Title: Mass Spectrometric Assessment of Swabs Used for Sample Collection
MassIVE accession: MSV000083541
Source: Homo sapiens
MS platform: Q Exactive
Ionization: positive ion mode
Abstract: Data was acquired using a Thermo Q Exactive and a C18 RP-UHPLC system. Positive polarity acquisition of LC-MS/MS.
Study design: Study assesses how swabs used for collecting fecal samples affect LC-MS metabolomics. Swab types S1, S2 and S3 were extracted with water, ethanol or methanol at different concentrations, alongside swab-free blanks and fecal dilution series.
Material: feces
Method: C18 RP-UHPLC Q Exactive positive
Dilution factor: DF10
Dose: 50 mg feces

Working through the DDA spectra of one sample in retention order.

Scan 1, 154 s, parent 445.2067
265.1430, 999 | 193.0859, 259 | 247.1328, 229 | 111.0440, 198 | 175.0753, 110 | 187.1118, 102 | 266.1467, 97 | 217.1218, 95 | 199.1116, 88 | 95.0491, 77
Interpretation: C21H32O10, [M+H]+, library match (level 2). SMILES OC(=O)C=C(C)C=CC1(O)C2(C)COC1(C)CC(OC1OC(CO)C(O)C(O)C1O)C2 No standard was run, so an isomer is possible. Class: Lipids and lipid-like molecules > Prenol lipids.
Peaks:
  m/z 95.0491 C6H7O+
  m/z 111.0440 C6H7O2+
  m/z 175.0753 C11H11O2+
  m/z 187.1118 C13H15O+
  m/z 193.0859 C11H13O3+
  m/z 199.1116 C14H15O+
  m/z 217.1218 C14H17O2+
  m/z 247.1328 C15H19O3+
  m/z 265.1430 C15H21O4+

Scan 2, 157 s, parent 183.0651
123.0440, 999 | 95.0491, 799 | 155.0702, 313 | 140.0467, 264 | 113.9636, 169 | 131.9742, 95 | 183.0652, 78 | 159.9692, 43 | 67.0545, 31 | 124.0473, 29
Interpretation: Level 2: Syringaldehyde | C9H10O4 | [M+H]+ | COc1cc(C=O)cc(OC)c1O. Belongs to Benzenoids / Phenols.
Peaks:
  m/z 67.0545 C5H7+
  m/z 95.0491 C6H7O+ (loss of C3H4O3)
  m/z 123.0440 C7H7O2+ (loss of C2H4O2)
  m/z 140.0467 C7H8O3+•
  m/z 155.0702 C8H11O3+ (loss of CO)
  m/z 183.0652 C9H11O4+ (precursor)

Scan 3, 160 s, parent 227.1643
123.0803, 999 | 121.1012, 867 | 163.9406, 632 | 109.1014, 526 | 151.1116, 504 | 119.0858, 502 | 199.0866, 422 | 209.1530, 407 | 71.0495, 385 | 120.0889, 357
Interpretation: Ion C13H23O3+, likely [M+H]+ of C13H22O3; structure open. Confidence 0.93.
Peaks:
  m/z 71.0495 C4H7O+
  m/z 109.1014 C8H13+
  m/z 119.0858 C9H11+
  m/z 121.1012 C9H13+
  m/z 123.0803 C8H11O+
  m/z 151.1116 C10H15O+ (loss of C3H8O2)
  m/z 209.1530 C13H21O2+ (loss of H2O)

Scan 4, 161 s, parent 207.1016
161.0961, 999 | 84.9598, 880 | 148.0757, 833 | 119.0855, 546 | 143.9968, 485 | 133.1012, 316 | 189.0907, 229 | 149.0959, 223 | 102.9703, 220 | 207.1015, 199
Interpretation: Composition C12H15O3+; not identified further. Confidence 1.00.
Peaks:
  m/z 119.0855 C9H11+ (loss of C3H4O3)
  m/z 133.1012 C10H13+ (loss of C2H2O3)
  m/z 149.0959 C10H13O+ (loss of C2H2O2)
  m/z 161.0961 C11H13O+ (loss of CH2O2)
  m/z 189.0907 C12H13O2+ (loss of H2O)
  m/z 207.1015 C12H15O3+ (precursor)

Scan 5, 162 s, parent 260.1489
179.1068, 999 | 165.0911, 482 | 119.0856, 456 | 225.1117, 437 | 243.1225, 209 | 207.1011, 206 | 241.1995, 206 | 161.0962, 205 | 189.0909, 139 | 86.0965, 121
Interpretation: Composition C12H22NO5+; not identified further. Confidence 1.00.
Peaks:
  m/z 119.0856 C9H11+
  m/z 161.0962 C11H13O+ (loss of CH9NO4)
  m/z 165.0911 C10H13O2+ (loss of C2H9NO3)
  m/z 179.1068 C11H15O2+ (loss of CH7NO3)
  m/z 189.0909 C12H13O2+ (loss of H9NO3)
  m/z 207.1011 C12H15O3+ (loss of 2 H2O + NH3)
  m/z 225.1117 C12H17O4+ (loss of H2O + NH3)
  m/z 243.1225 C12H19O5+ (loss of NH3)

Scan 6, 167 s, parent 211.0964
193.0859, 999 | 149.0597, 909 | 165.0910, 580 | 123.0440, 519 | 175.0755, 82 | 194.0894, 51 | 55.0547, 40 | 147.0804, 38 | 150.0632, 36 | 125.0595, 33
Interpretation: Ion C11H15O4+, likely [M+H]+ of C11H14O4; structure open. Confidence 1.00.
Peaks:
  m/z 123.0440 C7H7O2+ (loss of C4H8O2)
  m/z 149.0597 C9H9O2+ (loss of C2H6O2)
  m/z 165.0910 C10H13O2+ (loss of CH2O2)
  m/z 175.0755 C11H11O2+ (loss of 2 H2O)
  m/z 193.0859 C11H13O3+ (loss of H2O)
Possible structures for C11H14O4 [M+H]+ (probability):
  O=C(O)CCCCc1cc(O)cc(O)c1: 0.42
  5-34DiHydroxyPhenylValeric acid, O=C(O)CCCCc1ccc(O)c(O)c1: 0.08
  other: 0.50

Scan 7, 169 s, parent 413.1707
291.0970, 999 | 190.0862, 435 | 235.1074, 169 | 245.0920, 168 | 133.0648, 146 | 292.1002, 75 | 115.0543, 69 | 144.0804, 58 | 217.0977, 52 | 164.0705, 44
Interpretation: Ion C22H25N2O6+, likely [M+H]+ of C22H24N2O6; structure open. Class: Carboxylic acids and derivatives. Confidence 0.98.
Peaks:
  m/z 115.0543 C9H7+
  m/z 133.0648 C9H9O+
  m/z 144.0804 C10H10N+
  m/z 164.0705 C9H10NO2+
  m/z 190.0862 C11H12NO2+
  m/z 217.0977 C12H13N2O2+
  m/z 235.1074 C12H15N2O3+
  m/z 245.0920 C13H13N2O3+
  m/z 291.0970 C14H15N2O5+
Possible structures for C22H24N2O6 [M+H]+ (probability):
  O=C(O)CN1C(=O)C(NC(CC(O)c2ccccc2)C(=O)O)CCc2ccccc21 (in silico): 0.19
  other: 0.81

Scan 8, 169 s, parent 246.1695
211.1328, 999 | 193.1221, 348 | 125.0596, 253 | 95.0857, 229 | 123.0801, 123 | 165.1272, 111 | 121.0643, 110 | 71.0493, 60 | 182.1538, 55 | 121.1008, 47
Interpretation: Composition C12H24NO4+; not identified further. Confidence 1.00.
Peaks:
  m/z 71.0493 C4H7O+
  m/z 95.0857 C7H11+
  m/z 121.0643 C8H9O+
  m/z 121.1008 C9H13+
  m/z 123.0801 C8H11O+
  m/z 125.0596 C7H9O2+
  m/z 165.1272 C11H17O+ (loss of CH7NO3)
  m/z 182.1538 C11H20NO+ (loss of CH2O2 + H2O)
  m/z 193.1221 C12H17O2+ (loss of 2 H2O + NH3)
  m/z 211.1328 C12H19O3+ (loss of H2O + NH3)

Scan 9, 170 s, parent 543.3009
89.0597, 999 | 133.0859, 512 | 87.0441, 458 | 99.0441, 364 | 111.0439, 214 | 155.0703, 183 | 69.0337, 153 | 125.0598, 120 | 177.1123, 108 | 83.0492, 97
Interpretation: Ion C24H47O13+, likely [M+H]+ of C24H46O13; structure open. Confidence 0.92.
Peaks:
  m/z 69.0337 C4H5O+
  m/z 83.0492 C5H7O+
  m/z 87.0441 C4H7O2+
  m/z 89.0597 C4H9O2+
  m/z 99.0441 C5H7O2+
  m/z 111.0439 C6H7O2+
  m/z 125.0598 C7H9O2+
  m/z 133.0859 C6H13O3+
  m/z 155.0703 C8H11O3+
  m/z 177.1123 C8H17O4+
Possible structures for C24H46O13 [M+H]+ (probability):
  OCCOCCOCCOCCOCCOC1COC2C(OCCOCCOCCOCCO)COC12 (in silico): 0.09
  O=C(O)CCCCC(=O)OCCOCCOCCOCCOCCOCCOCCOCCOCCO: 0.04
  other: 0.87

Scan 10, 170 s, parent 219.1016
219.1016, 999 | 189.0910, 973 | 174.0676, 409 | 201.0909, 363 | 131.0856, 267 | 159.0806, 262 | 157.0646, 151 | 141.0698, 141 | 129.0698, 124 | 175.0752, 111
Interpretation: Composition C13H15O3+; not identified further. Confidence 1.00.
Peaks:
  m/z 129.0698 C10H9+ (loss of C3H6O3)
  m/z 131.0856 C10H11+ (loss of C3H4O3)
  m/z 141.0698 C11H9+ (loss of C2H6O3)
  m/z 157.0646 C11H9O+ (loss of C2H6O2)
  m/z 159.0806 C11H11O+ (loss of C2H4O2)
  m/z 174.0676 C11H10O2+•
  m/z 175.0752 C11H11O2+ (loss of C2H4O)
  m/z 189.0910 C12H13O2+ (loss of CH2O)
  m/z 201.0909 C13H13O2+ (loss of H2O)
  m/z 219.1016 C13H15O3+ (precursor)

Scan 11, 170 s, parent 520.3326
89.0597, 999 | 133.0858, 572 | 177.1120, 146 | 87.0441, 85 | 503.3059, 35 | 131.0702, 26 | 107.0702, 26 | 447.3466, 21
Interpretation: undecaethylene glycol, C22H46O12, [M+NH4]+, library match (level 2). SMILES OCCOCCOCCOCCOCCOCCOCCOCCOCCOCCOCCO. Compound class: Organooxygen compounds.
Peaks:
  m/z 87.0441 C4H7O2+
  m/z 89.0597 C4H9O2+ (piece *CCOCCO)
  m/z 131.0702 C6H11O3+
  m/z 133.0858 C6H13O3+ (piece *CCOCCOCCO)
  m/z 177.1120 C8H17O4+ (piece *CCOCCOCCOCCO)
  m/z 503.3059 C22H47O12+ (loss of NH3)

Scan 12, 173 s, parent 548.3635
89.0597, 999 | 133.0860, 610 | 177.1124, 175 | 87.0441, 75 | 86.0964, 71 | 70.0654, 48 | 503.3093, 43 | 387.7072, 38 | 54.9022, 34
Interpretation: Ion C24H54NO12+, likely [M+NH4]+ of C24H50O12; structure open. Class: Organooxygen compounds. Confidence 0.93.
Peaks:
  m/z 87.0441 C4H7O2+
  m/z 89.0597 C4H9O2+
  m/z 133.0860 C6H13O3+
  m/z 177.1124 C8H17O4+
Possible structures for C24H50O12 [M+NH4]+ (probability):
  CCOCCOCCOCCOCCOCCOCCOCCOCCOCCOCCOCCO (in silico): 0.13
  other: 0.87

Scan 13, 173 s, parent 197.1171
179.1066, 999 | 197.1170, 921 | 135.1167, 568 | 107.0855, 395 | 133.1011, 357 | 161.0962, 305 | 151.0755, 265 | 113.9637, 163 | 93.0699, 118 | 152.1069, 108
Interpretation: Formula C11H16O3, ion [M+H]+. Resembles Loliolide (CC1(C)CC(O)CC2(C)OC(=O)C=C12) but not peak for peak; possibly an isomer. Compound class: Organoheterocyclic compounds / Benzofurans.
Peaks:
  m/z 93.0699 C7H9+
  m/z 107.0855 C8H11+ (loss of C3H6O3)
  m/z 133.1011 C10H13+ (loss of CH2O2 + H2O)
  m/z 135.1167 C10H15+ (loss of CH2O3)
  m/z 151.0755 C9H11O2+ (loss of C2H6O)
  m/z 161.0962 C11H13O+ (loss of 2 H2O)
  m/z 179.1066 C11H15O2+ (loss of H2O)
  m/z 197.1170 C11H17O3+ (precursor)

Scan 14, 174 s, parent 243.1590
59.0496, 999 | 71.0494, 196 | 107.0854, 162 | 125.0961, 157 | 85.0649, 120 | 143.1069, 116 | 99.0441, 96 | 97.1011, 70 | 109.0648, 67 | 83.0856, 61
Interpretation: Composition C13H23O4+; not identified further. Confidence 0.96.
Peaks:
  m/z 59.0496 C3H7O+
  m/z 71.0494 C4H7O+
  m/z 83.0856 C6H11+
  m/z 85.0649 C5H9O+
  m/z 97.1011 C7H13+
  m/z 99.0441 C5H7O2+
  m/z 107.0854 C8H11+
  m/z 109.0648 C7H9O+
  m/z 125.0961 C8H13O+
  m/z 143.1069 C8H15O2+

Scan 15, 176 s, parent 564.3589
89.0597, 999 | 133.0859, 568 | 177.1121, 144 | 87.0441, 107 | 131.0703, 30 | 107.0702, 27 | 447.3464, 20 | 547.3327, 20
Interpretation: Neutral formula C24H50O13 ([M+NH4]+); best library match dodecaethylene glycol, SMILES OCCOCCOCCOCCOCCOCCOCCOCCOCCOCCOCCOCCO. Belongs to Organic oxygen compounds / Organooxygen compounds.
Peaks:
  m/z 87.0441 C4H7O2+
  m/z 89.0597 C4H9O2+ (piece *CCOCCO)
  m/z 131.0703 C6H11O3+
  m/z 133.0859 C6H13O3+ (piece *CCOCCOCCO)
  m/z 177.1121 C8H17O4+ (piece *CCOCCOCCOCCO)
  m/z 547.3327 C24H51O13+ (loss of NH3)

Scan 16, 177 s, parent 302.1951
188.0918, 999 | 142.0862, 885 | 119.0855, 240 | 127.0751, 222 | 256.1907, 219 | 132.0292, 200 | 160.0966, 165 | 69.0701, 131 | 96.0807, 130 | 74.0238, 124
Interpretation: Composition C15H28NO5+; not identified further. Confidence 0.99.
Peaks:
  m/z 69.0701 C5H9+
  m/z 74.0238 C2H4NO2+
  m/z 96.0807 C6H10N+
  m/z 119.0855 C9H11+
  m/z 127.0751 C7H11O2+
  m/z 132.0292 C4H6NO4+
  m/z 142.0862 C7H12NO2+
  m/z 160.0966 C7H14NO3+
  m/z 188.0918 C8H14NO4+
  m/z 256.1907 C14H26NO3+ (loss of CH2O2)

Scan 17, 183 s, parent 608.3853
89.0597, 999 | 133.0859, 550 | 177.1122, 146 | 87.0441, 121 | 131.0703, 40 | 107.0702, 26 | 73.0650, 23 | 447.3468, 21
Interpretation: C26H54O14, [M+NH4]+: HO-PEG13-OH or an isomer (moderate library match). OCCOCCOCCOCCOCCOCCOCCOCCOCCOCCOCCOCCOCCO.
Peaks:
  m/z 73.0650 C4H9O+
  m/z 87.0441 C4H7O2+
  m/z 89.0597 C4H9O2+
  m/z 133.0859 C6H13O3+
  m/z 177.1122 C8H17O4+

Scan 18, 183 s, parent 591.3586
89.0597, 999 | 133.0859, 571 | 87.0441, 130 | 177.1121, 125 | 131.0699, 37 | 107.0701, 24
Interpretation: Neutral formula C26H54O14 ([M+H]+); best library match HO-PEG13-OH, SMILES OCCOCCOCCOCCOCCOCCOCCOCCOCCOCCOCCOCCOCCO.
Peaks:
  m/z 87.0441 C4H7O2+
  m/z 89.0597 C4H9O2+ (piece *CCOCCO)
  m/z 131.0699 C6H11O3+
  m/z 133.0859 C6H13O3+ (piece *CCOCCOCCO)
  m/z 177.1121 C8H17O4+ (piece *CCOCCOCCOCCO)

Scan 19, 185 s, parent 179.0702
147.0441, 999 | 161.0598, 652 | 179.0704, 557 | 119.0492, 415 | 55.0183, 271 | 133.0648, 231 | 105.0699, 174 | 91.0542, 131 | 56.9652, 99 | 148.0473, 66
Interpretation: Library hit: Coniferyl aldehyde; C10H10O3; [M+H]+; COc1cc(C=CC=O)ccc1O. Compound class: Benzenoids > Phenols.
Peaks:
  m/z 55.0183 C3H3O+
  m/z 91.0542 C7H7+ benzyl/tropylium
  m/z 105.0699 C8H9+ (loss of C2H2O3)
  m/z 119.0492 C8H7O+ (loss of C2H4O2)
  m/z 133.0648 C9H9O+ (loss of CH2O2)
  m/z 147.0441 C9H7O2+ coumaroyl acylium
  m/z 161.0598 C10H9O2+ (loss of H2O)
  m/z 179.0704 C10H11O3+ (precursor)

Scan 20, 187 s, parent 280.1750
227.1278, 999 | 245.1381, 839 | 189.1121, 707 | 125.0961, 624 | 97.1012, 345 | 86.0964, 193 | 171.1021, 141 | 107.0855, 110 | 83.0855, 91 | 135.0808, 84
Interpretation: Ion C12H26NO6+, likely [M+NH4]+ of C12H22O6; structure open. Confidence 1.00.
Peaks:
  m/z 83.0855 C6H11+
  m/z 97.1012 C7H13+
  m/z 107.0855 C8H11+
  m/z 125.0961 C8H13O+
  m/z 135.0808 C9H11O+
  m/z 171.1021 C9H15O3+
  m/z 189.1121 C9H17O4+ (loss of C3H9NO2)
  m/z 227.1278 C12H19O4+ (loss of 2 H2O + NH3)
  m/z 245.1381 C12H21O5+ (loss of H2O + NH3)

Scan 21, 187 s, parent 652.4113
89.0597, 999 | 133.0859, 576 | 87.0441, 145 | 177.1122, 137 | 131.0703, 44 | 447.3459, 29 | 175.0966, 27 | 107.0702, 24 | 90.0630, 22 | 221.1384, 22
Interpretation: C28H58O15, [M+NH4]+: HO-PEG14-OH or an isomer (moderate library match). OCCOCCOCCOCCOCCOCCOCCOCCOCCOCCOCCOCCOCCOCCO.
Peaks:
  m/z 87.0441 C4H7O2+
  m/z 89.0597 C4H9O2+
  m/z 131.0703 C6H11O3+
  m/z 133.0859 C6H13O3+
  m/z 175.0966 C8H15O4+
  m/z 177.1122 C8H17O4+
  m/z 221.1384 C10H21O5+

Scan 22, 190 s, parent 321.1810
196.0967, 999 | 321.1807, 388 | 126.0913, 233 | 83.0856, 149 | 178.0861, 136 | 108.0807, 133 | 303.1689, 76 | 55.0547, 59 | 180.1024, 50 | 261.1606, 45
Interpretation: Best ion formula, uncertain: C17H25N2O4+. Confidence 0.81.
Peaks:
  m/z 55.0547 C4H7+
  m/z 83.0856 C6H11+
  m/z 108.0807 C7H10N+
  m/z 126.0913 C7H12NO+
  m/z 178.0861 C10H12NO2+
  m/z 180.1024 C10H14NO2+
  m/z 196.0967 C10H14NO3+
  m/z 261.1606 C15H21N2O2+ (loss of C2H4O2)
  m/z 303.1689 C17H23N2O3+ (loss of H2O)
  m/z 321.1807 C17H25N2O4+ (precursor)

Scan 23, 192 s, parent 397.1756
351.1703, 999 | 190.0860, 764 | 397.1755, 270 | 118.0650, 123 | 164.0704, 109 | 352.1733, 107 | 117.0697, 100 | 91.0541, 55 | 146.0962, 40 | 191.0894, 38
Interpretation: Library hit: Benazeprilat; C22H24N2O5; [M+H]+; O=C(O)CN1C(=O)C(NC(CCc2ccccc2)C(=O)O)CCc2ccccc21. Class: Organic acids and derivatives > Carboxylic acids and derivatives.
Peaks:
  m/z 91.0541 C7H7+ benzyl/tropylium
  m/z 117.0697 C9H9+
  m/z 118.0650 C8H8N+
  m/z 146.0962 C10H12N+
  m/z 164.0704 C9H10NO2+
  m/z 190.0860 C11H12NO2+
  m/z 351.1703 C21H23N2O3+ (loss of CH2O2)
  m/z 397.1755 C22H25N2O5+ (precursor)

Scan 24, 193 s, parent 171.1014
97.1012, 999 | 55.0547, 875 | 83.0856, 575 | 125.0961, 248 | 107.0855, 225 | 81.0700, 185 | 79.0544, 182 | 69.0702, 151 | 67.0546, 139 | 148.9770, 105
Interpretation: Composition C9H15O3+; not identified further. Class: Lactones. Confidence 1.00.
Peaks:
  m/z 55.0547 C4H7+
  m/z 67.0546 C5H7+
  m/z 69.0702 C5H9+
  m/z 79.0544 C6H7+ (loss of C3H8O3)
  m/z 81.0700 C6H9+ (loss of C3H6O3)
  m/z 83.0856 C6H11+ (loss of C3H4O3)
  m/z 97.1012 C7H13+ (loss of C2H2O3)
  m/z 107.0855 C8H11+ (loss of CH2O2 + H2O)
  m/z 125.0961 C8H13O+ (loss of CH2O2)

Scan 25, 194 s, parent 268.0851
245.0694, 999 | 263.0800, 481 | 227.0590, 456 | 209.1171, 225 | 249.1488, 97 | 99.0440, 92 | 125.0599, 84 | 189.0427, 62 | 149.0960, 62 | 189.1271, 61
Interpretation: No confident match or formula.

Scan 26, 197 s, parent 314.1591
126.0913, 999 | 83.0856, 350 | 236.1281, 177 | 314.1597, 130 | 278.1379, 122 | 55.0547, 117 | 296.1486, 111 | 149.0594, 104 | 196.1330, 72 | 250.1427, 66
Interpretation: Composition C15H24NO6+; not identified further. Class: Carboxylic acids and derivatives. Confidence 0.97.
Peaks:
  m/z 55.0547 C4H7+
  m/z 83.0856 C6H11+
  m/z 126.0913 C7H12NO+
  m/z 149.0594 C9H9O2+
  m/z 196.1330 C11H18NO2+
  m/z 236.1281 C13H18NO3+ (loss of C2H6O3)
  m/z 250.1427 C14H20NO3+ (loss of CH2O2 + H2O)
  m/z 278.1379 C15H20NO4+ (loss of 2 H2O)
  m/z 296.1486 C15H22NO5+ (loss of H2O)
  m/z 314.1597 C15H24NO6+ (precursor)

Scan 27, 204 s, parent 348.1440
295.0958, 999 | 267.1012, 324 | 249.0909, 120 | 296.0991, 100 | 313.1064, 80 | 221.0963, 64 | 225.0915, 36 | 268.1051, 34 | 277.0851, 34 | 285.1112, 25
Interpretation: Composition C18H22NO6+; not identified further. Confidence 0.99.
Peaks:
  m/z 221.0963 C16H13O+
  m/z 249.0909 C17H13O2+ (loss of CH9NO4)
  m/z 267.1012 C17H15O3+ (loss of CH7NO3)
  m/z 295.0958 C18H15O4+ (loss of 2 H2O + NH3)
  m/z 313.1064 C18H17O5+ (loss of H2O + NH3)

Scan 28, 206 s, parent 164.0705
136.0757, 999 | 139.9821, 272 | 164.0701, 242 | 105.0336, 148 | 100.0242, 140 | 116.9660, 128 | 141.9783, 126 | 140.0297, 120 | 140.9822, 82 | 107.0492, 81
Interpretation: Composition C9H10NO2+; not identified further. Another ion of the same compound would help confirm this. Confidence 0.97.
Peaks:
  m/z 105.0336 C7H5O+ (loss of C2H5NO)
  m/z 107.0492 C7H7O+ (loss of C2H3NO)
  m/z 136.0757 C8H10NO+ (loss of CO)
  m/z 164.0701 C9H10NO2+ (precursor)

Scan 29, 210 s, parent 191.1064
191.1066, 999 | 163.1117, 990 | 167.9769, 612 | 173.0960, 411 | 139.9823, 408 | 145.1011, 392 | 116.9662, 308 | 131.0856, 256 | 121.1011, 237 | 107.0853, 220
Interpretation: Composition C12H15O2+; not identified further. May be an in-source fragment. Confidence 1.00.
Peaks:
  m/z 107.0853 C8H11+ (loss of C4H4O2)
  m/z 121.1011 C9H13+ (loss of C3H2O2)
  m/z 131.0856 C10H11+ (loss of C2H4O2)
  m/z 145.1011 C11H13+ (loss of CH2O2)
  m/z 163.1117 C11H15O+ (loss of CO)
  m/z 173.0960 C12H13O+ (loss of H2O)
  m/z 191.1066 C12H15O2+ (precursor)

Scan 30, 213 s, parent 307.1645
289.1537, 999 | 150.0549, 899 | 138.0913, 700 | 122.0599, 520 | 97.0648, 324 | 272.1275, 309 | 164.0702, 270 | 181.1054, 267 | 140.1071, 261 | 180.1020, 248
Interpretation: Composition C16H23N2O4+; not identified further. Confidence 0.98.
Peaks:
  m/z 97.0648 C6H9O+
  m/z 122.0599 C7H8NO+
  m/z 138.0913 C8H12NO+
  m/z 140.1071 C8H14NO+
  m/z 150.0549 C8H8NO2+
  m/z 164.0702 C9H10NO2+
  m/z 180.1020 C10H14NO2+
  m/z 272.1275 C16H18NO3+ (loss of H2O + NH3)
  m/z 289.1537 C16H21N2O3+ (loss of H2O)

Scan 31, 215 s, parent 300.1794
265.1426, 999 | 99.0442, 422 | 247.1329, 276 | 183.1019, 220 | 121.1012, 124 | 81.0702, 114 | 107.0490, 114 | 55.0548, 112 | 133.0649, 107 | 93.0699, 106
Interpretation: Ion C15H26NO5+, likely [M+NH4]+ of C15H22O5; structure open. Confidence 0.93.
Peaks:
  m/z 55.0548 C4H7+
  m/z 81.0702 C6H9+
  m/z 93.0699 C7H9+
  m/z 99.0442 C5H7O2+
  m/z 107.0490 C7H7O+
  m/z 121.1012 C9H13+
  m/z 133.0649 C9H9O+
  m/z 183.1019 C10H15O3+
  m/z 247.1329 C15H19O3+ (loss of 2 H2O + NH3)
  m/z 265.1426 C15H21O4+ (loss of H2O + NH3)

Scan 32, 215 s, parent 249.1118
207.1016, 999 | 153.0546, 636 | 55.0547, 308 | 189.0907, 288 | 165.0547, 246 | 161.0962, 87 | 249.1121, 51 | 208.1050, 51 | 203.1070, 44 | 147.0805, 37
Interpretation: Composition C14H17O4+; not identified further. Confidence 1.00.
Peaks:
  m/z 55.0547 C4H7+
  m/z 153.0546 C8H9O3+ (loss of C6H8O)
  m/z 161.0962 C11H13O+ (loss of C3H4O3)
  m/z 165.0547 C9H9O3+ (loss of C5H8O)
  m/z 189.0907 C12H13O2+ (loss of C2H4O2)
  m/z 203.1070 C13H15O2+ (loss of CH2O2)
  m/z 207.1016 C12H15O3+ (loss of C2H2O)
  m/z 249.1121 C14H17O4+ (precursor)

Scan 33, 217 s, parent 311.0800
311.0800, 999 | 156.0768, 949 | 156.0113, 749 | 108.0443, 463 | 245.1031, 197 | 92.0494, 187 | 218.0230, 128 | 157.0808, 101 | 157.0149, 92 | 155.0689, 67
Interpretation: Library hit: Sulfadimethoxine; C12H14N4O4S; [M+H]+; COc1cc(NS(=O)(=O)c2ccc(N)cc2)nc(OC)n1. The spectrum does not separate it from Sulfadoxine (COc1ncnc(NS(=O)(=O)c2ccc(N)cc2)c1OC). (Benzene and substituted derivatives).
Peaks:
  m/z 92.0494 C6H6N+
  m/z 108.0443 C6H6NO+
  m/z 156.0113 C6H6NO2S+
  m/z 156.0768 C6H10N3O2+
  m/z 218.0230 C6H8N3O4S+ (loss of C6H7N)
  m/z 245.1031 C12H13N4O2+ (loss of H2O2S)
  m/z 311.0800 C12H15N4O4S+ (precursor)

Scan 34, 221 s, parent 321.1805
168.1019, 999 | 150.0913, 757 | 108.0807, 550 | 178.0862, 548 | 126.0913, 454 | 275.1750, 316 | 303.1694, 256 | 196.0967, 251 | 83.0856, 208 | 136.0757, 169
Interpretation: Ion C17H25N2O4+, likely [M+H]+ of C17H24N2O4; structure open. Confidence 0.92.
Peaks:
  m/z 83.0856 C6H11+
  m/z 108.0807 C7H10N+
  m/z 126.0913 C7H12NO+
  m/z 136.0757 C8H10NO+
  m/z 150.0913 C9H12NO+
  m/z 168.1019 C9H14NO2+
  m/z 178.0862 C10H12NO2+
  m/z 196.0967 C10H14NO3+
  m/z 275.1750 C16H23N2O2+ (loss of CH2O2)
  m/z 303.1694 C17H23N2O3+ (loss of H2O)

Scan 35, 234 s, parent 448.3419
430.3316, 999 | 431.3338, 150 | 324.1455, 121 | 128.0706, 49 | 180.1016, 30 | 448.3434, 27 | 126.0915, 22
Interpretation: Composition C27H46NO4+; not identified further. Class: Steroids and steroid derivatives. Confidence 1.00.
Peaks:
  m/z 128.0706 C6H10NO2+
  m/z 430.3316 C27H44NO3+ (loss of H2O)
  m/z 448.3434 C27H46NO4+ (precursor)

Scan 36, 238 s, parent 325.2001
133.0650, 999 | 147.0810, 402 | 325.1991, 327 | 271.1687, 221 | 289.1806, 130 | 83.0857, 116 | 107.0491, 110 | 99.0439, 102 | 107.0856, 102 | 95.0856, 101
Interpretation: Best ion formula, uncertain: C18H29O5+. Confidence 0.69.
Peaks:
  m/z 83.0857 C6H11+
  m/z 95.0856 C7H11+
  m/z 99.0439 C5H7O2+
  m/z 107.0491 C7H7O+
  m/z 107.0856 C8H11+
  m/z 133.0650 C9H9O+
  m/z 147.0810 C10H11O+
  m/z 271.1687 C18H23O2+ (loss of 3 H2O)
  m/z 289.1806 C18H25O3+ (loss of 2 H2O)
  m/z 325.1991 C18H29O5+ (precursor)

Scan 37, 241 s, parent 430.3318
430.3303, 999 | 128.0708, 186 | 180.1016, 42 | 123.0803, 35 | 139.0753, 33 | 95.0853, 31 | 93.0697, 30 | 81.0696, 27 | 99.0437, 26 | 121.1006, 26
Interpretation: Best ion formula, uncertain: C27H44NO3+. Confidence 0.72.
Peaks:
  m/z 81.0696 C6H9+
  m/z 93.0697 C7H9+
  m/z 95.0853 C7H11+
  m/z 99.0437 C5H7O2+
  m/z 121.1006 C9H13+
  m/z 123.0803 C8H11O+
  m/z 128.0708 C6H10NO2+
  m/z 139.0753 C8H11O2+
  m/z 180.1016 C10H14NO2+
  m/z 430.3303 C27H44NO3+ (precursor)

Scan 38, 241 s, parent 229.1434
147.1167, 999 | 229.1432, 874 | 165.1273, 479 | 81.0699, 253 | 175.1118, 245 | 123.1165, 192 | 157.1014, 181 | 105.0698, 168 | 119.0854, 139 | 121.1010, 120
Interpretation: Level 3: C12H20O4 | [M+H]+ | FA 12:2;O2 or isomer. Belongs to fatty acid.
Peaks:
  m/z 81.0699 C6H9+
  m/z 105.0698 C8H9+
  m/z 119.0854 C9H11+
  m/z 121.1010 C9H13+
  m/z 123.1165 C9H15+
  m/z 147.1167 C11H15+ (loss of CH6O4)
  m/z 157.1014 C12H13+ (loss of H8O4)
  m/z 165.1273 C11H17O+ (loss of CH2O2 + H2O)
  m/z 175.1118 C12H15O+ (loss of 3 H2O)
  m/z 229.1432 C12H21O4+ (precursor)
